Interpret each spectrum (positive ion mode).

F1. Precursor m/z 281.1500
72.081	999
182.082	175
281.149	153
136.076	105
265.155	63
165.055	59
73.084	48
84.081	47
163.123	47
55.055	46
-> Formula C14H20N2O4, ion [M+H]+. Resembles Val-Tyr (c1cc(CC(NC(=O)C(N)C(C)C)C(=O)O)ccc1O) but not peak for peak; possibly an isomer. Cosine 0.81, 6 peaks. Eluted at 1.3 min.
Peak assignments: 281.149 precursor; 182.082 C9H12NO3+ loss of C5H9NO; 165.055 C9H9O3+ loss of C5H12N2O; 136.076 C8H10NO+ loss of C6H11NO3; 72.081 C4H10N+; 55.055 C4H7+

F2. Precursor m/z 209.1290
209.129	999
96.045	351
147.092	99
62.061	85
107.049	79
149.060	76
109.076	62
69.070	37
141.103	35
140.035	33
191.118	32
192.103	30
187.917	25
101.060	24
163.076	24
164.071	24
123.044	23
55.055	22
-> Ion formula C11H17N2O2+; adduct and structure open. Eluted at 1.3 min.
Peak assignments: 209.129 precursor; 192.103 C11H14NO2+ loss of NH3; 191.118 C11H15N2O+ loss of H2O; 164.071 C9H10NO2+ loss of C2H7N; 163.076 C10H11O2+ loss of CH6N2; 149.060 C9H9O2+ loss of C2H8N2; 147.092 C9H11N2+ loss of C2H6O2; 141.103 C7H13N2O+ loss of C4H4O; 123.044 C7H7O2+ loss of C4H10N2; 109.076 C6H9N2+ loss of C5H8O2; 107.049 C7H7O+ loss of C4H10N2O; 101.060 C5H9O2+ loss of C6H8N2; 96.045 C5H6NO+ loss of C6H11NO; 69.070 C5H9+ loss of C6H8N2O2; 62.061 C2H8NO+ loss of C9H9NO; 55.055 C4H7+ loss of C7H10N2O2

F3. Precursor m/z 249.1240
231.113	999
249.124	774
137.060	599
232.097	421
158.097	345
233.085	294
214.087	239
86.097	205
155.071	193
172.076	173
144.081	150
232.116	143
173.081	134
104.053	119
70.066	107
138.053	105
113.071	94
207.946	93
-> Ion formula C13H17N2O3+; adduct and structure open. Eluted at 1.3 min.
Peak assignments: 249.124 precursor; 232.097 C13H14NO3+ loss of NH3; 231.113 C13H15N2O2+ loss of H2O; 214.087 C13H12NO2+ loss of H2O + NH3; 172.076 C11H10NO+ loss of C2H7NO2; 158.097 C11H12N+ loss of C2H5NO3; 155.071 C8H11O3+ loss of C5H6N2; 144.081 C10H10N+ loss of C3H7NO3; 137.060 C8H9O2+ loss of C5H8N2O; 113.071 C5H9N2O+ loss of C8H8O2; 86.097 C5H12N+ loss of C8H5NO3; 70.066 C4H8N+ loss of C9H9NO3

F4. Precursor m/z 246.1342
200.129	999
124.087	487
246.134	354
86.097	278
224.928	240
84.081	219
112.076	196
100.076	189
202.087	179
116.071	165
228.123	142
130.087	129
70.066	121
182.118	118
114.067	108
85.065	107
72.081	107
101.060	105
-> C11H20NO5+; most likely C11H19NO5 as [M+H]+. No structure assigned. Eluted at 1.4 min.
Peak assignments: 246.134 precursor; 228.123 C11H18NO4+ loss of H2O; 200.129 C10H18NO3+ loss of CH2O2; 182.118 C10H16NO2+ loss of CH2O2 + H2O; 130.087 C6H12NO2+ loss of C5H8O3; 116.071 C5H10NO2+ loss of C6H10O3; 112.076 C6H10NO+ loss of C5H10O4; 101.060 C5H9O2+ loss of C6H11NO3; 100.076 C5H10NO+ loss of C6H10O4; 86.097 C5H12N+ loss of C6H8O5; 85.065 C5H9O+ loss of C6H11NO4; 84.081 C5H10N+ loss of C6H10O5; 72.081 C4H10N+ loss of C7H10O5; 70.066 C4H8N+ loss of C7H12O5

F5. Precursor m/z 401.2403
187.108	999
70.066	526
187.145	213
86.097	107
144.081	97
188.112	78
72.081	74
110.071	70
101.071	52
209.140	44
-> C18H33N4O6+; most likely C18H32N4O6 as [M+H]+. No structure assigned. Likely class: Polypeptides. Eluted at 1.4 min.
Peak assignments: 209.140 C10H17N4O+ loss of C8H16O5; 187.145 C9H19N2O2+; 187.108 C8H15N2O3+; 144.081 C10H10N+; 110.071 C5H8N3+; 101.071 C4H9N2O+; 86.097 C5H12N+; 72.081 C4H10N+; 70.066 C4H8N+
Candidates for C18H32N4O6 [M+H]+, with the chance of each: CCC(C)C(NC(=O)C(N)C(C)O)C(=O)N1CCCC1C(=O)NC(C)C(=O)O (in silico), p=0.08; CC(C)CC(NC(=O)C(N)C(C)O)C(=O)N1CCCC1C(=O)NC(C)C(=O)O (in silico), p=0.06; something else, p=0.86

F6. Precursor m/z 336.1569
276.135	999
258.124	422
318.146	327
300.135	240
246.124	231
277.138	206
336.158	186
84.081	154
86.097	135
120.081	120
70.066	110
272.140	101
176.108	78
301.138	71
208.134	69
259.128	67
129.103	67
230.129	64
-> C16H22N3O5+; most likely C16H21N3O5 as [M+H]+. No structure assigned. Eluted at 1.4 min.
Peak assignments: 336.158 precursor; 318.146 C16H20N3O4+ loss of H2O; 300.135 C16H18N3O3+ loss of 2 H2O; 276.135 C14H18N3O3+ loss of C2H4O2; 272.140 C15H18N3O2+ loss of CH2O2 + H2O; 258.124 C14H16N3O2+ loss of C2H6O3; 246.124 C13H16N3O2+ loss of C3H6O3; 230.129 C13H16N3O+ loss of C3H6O4; 208.134 C12H18NO2+ loss of C4H4N2O3; 176.108 C11H14NO+ loss of C5H8N2O4; 129.103 C6H13N2O+; 120.081 C8H10N+; 86.097 C5H12N+; 84.081 C5H10N+; 70.066 C4H8N+

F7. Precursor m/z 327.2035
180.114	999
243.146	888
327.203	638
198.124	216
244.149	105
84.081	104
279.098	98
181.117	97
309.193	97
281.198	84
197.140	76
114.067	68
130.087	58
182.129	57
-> Tentative composition C15H27N4O4+. Eluted at 1.4 min.
Peak assignments: 327.203 precursor; 309.193 C15H25N4O3+ loss of H2O; 281.198 C14H25N4O2+ loss of CH2O2; 243.146 C10H19N4O3+ loss of C5H8O; 198.124 C9H16N3O2+ loss of C6H11NO2; 197.140 C9H17N4O+ loss of C6H10O3; 182.129 C9H16N3O+ loss of C6H11NO3; 180.114 C9H14N3O+ loss of C6H13NO3; 130.087 C6H12NO2+ loss of C9H15N3O2; 114.067 C4H8N3O+; 84.081 C5H10N+

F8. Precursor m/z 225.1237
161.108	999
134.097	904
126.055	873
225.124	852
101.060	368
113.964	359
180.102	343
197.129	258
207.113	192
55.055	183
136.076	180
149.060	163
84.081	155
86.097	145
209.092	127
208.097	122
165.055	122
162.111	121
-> C11H17N2O3+; most likely C11H16N2O3 as [M+H]+. No structure assigned. Eluted at 1.4 min.
Peak assignments: 225.124 precursor; 209.092 C10H13N2O3+ loss of CH4; 208.097 C11H14NO3+ loss of NH3; 207.113 C11H15N2O2+ loss of H2O; 197.129 C10H17N2O2+ loss of CO; 180.102 C10H14NO2+ loss of CH3NO; 165.055 C9H9O3+ loss of C2H8N2; 161.108 C10H13N2+ loss of CH2O2 + H2O; 149.060 C9H9O2+ loss of C2H8N2O; 136.076 C8H10NO+ loss of C3H7NO2; 134.097 C9H12N+ loss of C2H5NO3; 126.055 C6H8NO2+ loss of C5H9NO; 101.060 C5H9O2+ loss of C6H8N2O; 86.097 C5H12N+ loss of C6H5NO3; 84.081 C5H10N+ loss of C6H7NO3; 55.055 C4H7+ loss of C7H10N2O3

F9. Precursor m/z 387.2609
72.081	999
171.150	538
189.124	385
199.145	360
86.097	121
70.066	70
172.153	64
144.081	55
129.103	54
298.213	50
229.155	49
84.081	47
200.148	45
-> C18H35N4O5+; most likely C18H34N4O5 as [M+H]+. No structure assigned. Eluted at 1.5 min.
Peak assignments: 298.213 C15H28N3O3+ loss of C3H7NO2; 229.155 C11H21N2O3+ loss of C7H14N2O2; 199.145 C10H19N2O2+ loss of C8H16N2O3; 189.124 C8H17N2O3+ loss of C10H18N2O2; 171.150 C9H19N2O+; 144.081 C10H10N+; 129.103 C6H13N2O+; 86.097 C5H12N+; 84.081 C5H10N+; 72.081 C4H10N+; 70.066 C4H8N+
Candidates for C18H34N4O5 [M+H]+, with the chance of each: CC(NC(=O)C(NC(=O)C(NC(=O)C(N)C(C)C)C(C)C)C(C)C)C(=O)O (in silico), p=0.14; something else, p=0.86

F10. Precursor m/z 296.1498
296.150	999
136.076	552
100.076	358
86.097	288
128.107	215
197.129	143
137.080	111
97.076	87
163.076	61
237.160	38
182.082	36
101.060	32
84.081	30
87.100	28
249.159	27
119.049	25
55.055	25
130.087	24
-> C15H22NO5+; most likely C15H21NO5 as [M+H]+. No structure assigned. Eluted at 1.5 min.
Peak assignments: 296.150 precursor; 182.082 C9H12NO3+ loss of C6H10O2; 163.076 C10H11O2+ loss of C5H11NO3; 136.076 C8H10NO+ loss of C7H12O4; 130.087 C6H12NO2+ loss of C9H10O3; 128.107 C7H14NO+ loss of C8H8O4; 119.049 C8H7O+ loss of C7H15NO4; 101.060 C5H9O2+ loss of C10H13NO3; 100.076 C5H10NO+ loss of C10H12O4; 86.097 C5H12N+; 84.081 C5H10N+; 55.055 C4H7+

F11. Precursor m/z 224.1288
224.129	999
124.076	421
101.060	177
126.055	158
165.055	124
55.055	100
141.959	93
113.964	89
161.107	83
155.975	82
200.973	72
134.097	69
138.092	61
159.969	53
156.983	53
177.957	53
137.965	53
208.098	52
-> Ion formula C12H18NO3+; adduct and structure open. Eluted at 1.5 min.
Peak assignments: 224.129 precursor; 208.098 C11H14NO3+ loss of CH4; 165.055 C9H9O3+ loss of C3H9N; 138.092 C8H12NO+ loss of C4H6O2; 134.097 C9H12N+ loss of C3H6O3; 126.055 C6H8NO2+ loss of C6H10O; 124.076 C7H10NO+ loss of C5H8O2; 101.060 C5H9O2+ loss of C7H9NO; 55.055 C4H7+ loss of C8H11NO3

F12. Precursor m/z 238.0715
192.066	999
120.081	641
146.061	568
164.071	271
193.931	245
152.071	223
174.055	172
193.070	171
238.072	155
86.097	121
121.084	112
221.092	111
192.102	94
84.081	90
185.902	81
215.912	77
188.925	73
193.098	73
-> C11H12NO5+; most likely C11H11NO5 as [M+H]+. No structure assigned. Eluted at 1.6 min.
Peak assignments: 238.072 precursor; 192.066 C10H10NO3+ loss of CH2O2; 174.055 C10H8NO2+ loss of CH2O2 + H2O; 164.071 C9H10NO2+ loss of C2H2O3; 152.071 C8H10NO2+ loss of C3H2O3; 146.061 C9H8NO+ loss of C2H4O4; 120.081 C8H10N+ loss of C3H2O5
Candidates for C11H11NO5 [M+H]+, with the chance of each: N-(carboxycarbonyl)-phenylalanine, O=C(O)C(=O)NC(Cc1ccccc1)C(=O)O, p=0.46; something else, p=0.54

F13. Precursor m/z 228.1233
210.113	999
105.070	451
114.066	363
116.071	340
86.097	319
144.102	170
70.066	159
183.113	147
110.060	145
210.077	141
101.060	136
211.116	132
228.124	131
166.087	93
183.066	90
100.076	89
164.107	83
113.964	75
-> C11H18NO4+; most likely C11H17NO4 as [M+H]+. No structure assigned. Eluted at 1.7 min.
Peak assignments: 228.124 precursor; 210.113 C11H16NO3+ loss of H2O; 183.066 C9H11O4+ loss of C2H7N; 166.087 C9H12NO2+ loss of C2H6O2; 164.107 C10H14NO+ loss of CH2O2 + H2O; 144.102 C7H14NO2+ loss of C4H4O2; 116.071 C5H10NO2+ loss of C6H8O2; 110.060 C6H8NO+ loss of C5H10O3; 105.070 C8H9+ loss of C3H9NO4; 101.060 C5H9O2+ loss of C6H9NO2; 100.076 C5H10NO+ loss of C6H8O3; 86.097 C5H12N+ loss of C6H6O4; 70.066 C4H8N+ loss of C7H10O4

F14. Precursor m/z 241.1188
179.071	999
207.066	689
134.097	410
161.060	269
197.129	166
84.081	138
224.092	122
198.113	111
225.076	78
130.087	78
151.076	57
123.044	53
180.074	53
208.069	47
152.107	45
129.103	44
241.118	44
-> Tentative composition C11H17N2O4+. Eluted at 1.7 min.
Peak assignments: 241.118 precursor; 224.092 C11H14NO4+ loss of NH3; 198.113 C10H16NO3+ loss of HNCO; 197.129 C10H17N2O2+ loss of CO2; 179.071 C10H11O3+ loss of CH6N2O; 161.060 C10H9O2+ loss of CH8N2O2; 152.107 C9H14NO+ loss of C2H3NO3; 151.076 C9H11O2+ loss of C2H6N2O2; 134.097 C9H12N+ loss of C2H5NO4; 130.087 C6H12NO2+ loss of C5H5NO2; 129.103 C6H13N2O+ loss of C5H4O3; 123.044 C7H7O2+ loss of C4H10N2O2; 84.081 C5H10N+ loss of C6H7NO4

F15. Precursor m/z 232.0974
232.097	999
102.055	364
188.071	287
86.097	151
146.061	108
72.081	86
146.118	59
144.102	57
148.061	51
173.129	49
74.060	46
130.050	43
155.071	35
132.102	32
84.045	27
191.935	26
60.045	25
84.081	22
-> Ion formula C13H14NO3+; adduct and structure open. Eluted at 1.7 min.
Peak assignments: 232.097 precursor; 188.071 C11H10NO2+ loss of C2H4O; 155.071 C8H11O3+ loss of C5H3N; 146.061 C9H8NO+ loss of C4H6O2; 130.050 C5H8NO3+ loss of C8H6; 102.055 C4H8NO2+ loss of C9H6O; 84.081 C5H10N+ loss of C8H4O3; 84.045 C4H6NO+ loss of C9H8O2; 74.060 C3H8NO+ loss of C10H6O2; 60.045 C2H6NO+ loss of C11H8O2

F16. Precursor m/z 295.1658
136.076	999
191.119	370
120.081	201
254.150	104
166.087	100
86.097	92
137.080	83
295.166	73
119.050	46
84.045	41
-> Tentative: H-Tyr-Leu-OH (C15H22N2O4, [M+H]+), CC(C)CC(NC(=O)C(N)Cc1ccc(O)cc1)C(=O)O, or a close isomer. Eluted at 1.7 min.
Peak assignments: 295.166 precursor; 166.087 C9H12NO2+ loss of C6H11NO2; 136.076 C8H10NO+ loss of C7H13NO3; 120.081 C8H10N+ loss of C7H13NO4; 119.050 C8H7O+ loss of C7H16N2O3; 86.097 C5H12N+; 84.045 C4H6NO+

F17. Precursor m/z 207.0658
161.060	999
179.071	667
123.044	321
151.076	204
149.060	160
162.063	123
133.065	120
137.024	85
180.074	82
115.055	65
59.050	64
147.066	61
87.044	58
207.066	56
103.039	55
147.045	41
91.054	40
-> Ion formula C11H11O4+; adduct and structure open. Eluted at 1.7 min.
Peak assignments: 207.066 precursor; 179.071 C10H11O3+ loss of CO; 161.060 C10H9O2+ loss of CH2O2; 151.076 C9H11O2+ loss of C2O2; 149.060 C9H9O2+ loss of C2H2O2; 147.045 C9H7O2+ loss of C2H4O2; 137.024 C7H5O3+ loss of C4H6O; 133.065 C9H9O+ loss of C2H2O3; 123.044 C7H7O2+ loss of C4H4O2; 115.055 C9H7+ loss of C2H4O4; 103.039 C4H7O3+ loss of C7H4O; 91.054 C7H7+ loss of C4H4O4; 87.044 C4H7O2+ loss of C7H4O2; 59.050 C3H7O+ loss of C8H4O3

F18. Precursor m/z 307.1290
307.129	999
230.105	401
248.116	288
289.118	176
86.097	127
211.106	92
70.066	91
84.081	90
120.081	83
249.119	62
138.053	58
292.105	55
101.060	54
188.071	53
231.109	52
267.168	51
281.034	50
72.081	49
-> Tentative composition C15H19N2O5+. Eluted at 1.7 min.
Peak assignments: 307.129 precursor; 289.118 C15H17N2O4+ loss of H2O; 248.116 C13H16N2O3+•; 230.105 C13H14N2O2+•; 188.071 C11H10NO2+ loss of C4H9NO3; 120.081 C8H10N+ loss of C7H9NO5; 101.060 C5H9O2+; 86.097 C5H12N+; 84.081 C5H10N+; 72.081 C4H10N+; 70.066 C4H8N+

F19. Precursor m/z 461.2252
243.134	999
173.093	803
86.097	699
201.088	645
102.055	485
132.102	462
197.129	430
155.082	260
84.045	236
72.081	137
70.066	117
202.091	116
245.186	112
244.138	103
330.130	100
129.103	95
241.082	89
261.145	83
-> C19H33N4O9+; most likely C19H32N4O9 as [M+H]+. No structure assigned. Eluted at 1.7 min.
Peak assignments: 330.130 C13H20N3O7+ loss of C6H13NO2; 261.145 C11H21N2O5+; 245.186 C12H25N2O3+; 243.134 C11H19N2O4+; 241.082 C10H13N2O5+; 201.088 C8H13N2O4+; 197.129 C10H17N2O2+; 173.093 C7H13N2O3+; 155.082 C7H11N2O2+; 132.102 C6H14NO2+; 129.103 C6H13N2O+; 102.055 C4H8NO2+; 86.097 C5H12N+; 84.045 C4H6NO+; 72.081 C4H10N+; 70.066 C4H8N+

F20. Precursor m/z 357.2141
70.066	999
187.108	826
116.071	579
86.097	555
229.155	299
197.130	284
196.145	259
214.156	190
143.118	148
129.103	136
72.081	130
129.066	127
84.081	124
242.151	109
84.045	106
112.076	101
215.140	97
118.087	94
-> C16H29N4O5+; most likely C16H28N4O5 as [M+H]+. No structure assigned. Eluted at 1.7 min.
Peak assignments: 242.151 C11H20N3O3+ loss of C5H9NO2; 229.155 C11H21N2O3+ loss of C5H8N2O2; 215.140 C10H19N2O3+ loss of C6H10N2O2; 214.156 C10H20N3O2+ loss of C6H9NO3; 197.130 C10H17N2O2+ loss of C6H12N2O3; 196.145 C10H18N3O+ loss of C6H11NO4; 187.108 C8H15N2O3+ loss of C8H14N2O2; 143.118 C7H15N2O+; 129.103 C6H13N2O+; 129.066 C5H9N2O2+; 118.087 C5H12NO2+; 116.071 C5H10NO2+; 112.076 C6H10NO+; 86.097 C5H12N+; 84.081 C5H10N+; 84.045 C4H6NO+; 72.081 C4H10N+; 70.066 C4H8N+
Candidates for C16H28N4O5 [M+H]+, with the chance of each: Gln-Ile-Pro, CCC(C)C(NC(=O)C(N)CCC(N)=O)C(=O)N1CCCC1C(=O)O, p=0.14; Gln-Leu-Pro, CC(C)CC(NC(=O)C(N)CCC(N)=O)C(=O)N1CCCC1C(=O)O, p=0.08; something else, p=0.78

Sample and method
Organism or sample type: Homo sapiens
Mass spectrometer: Q Exactive
Material: feces
Extract: methanol-water (1:1)
Treatment: omnivore diet
Method: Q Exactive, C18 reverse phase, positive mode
Material form: lyophilized
Dataset: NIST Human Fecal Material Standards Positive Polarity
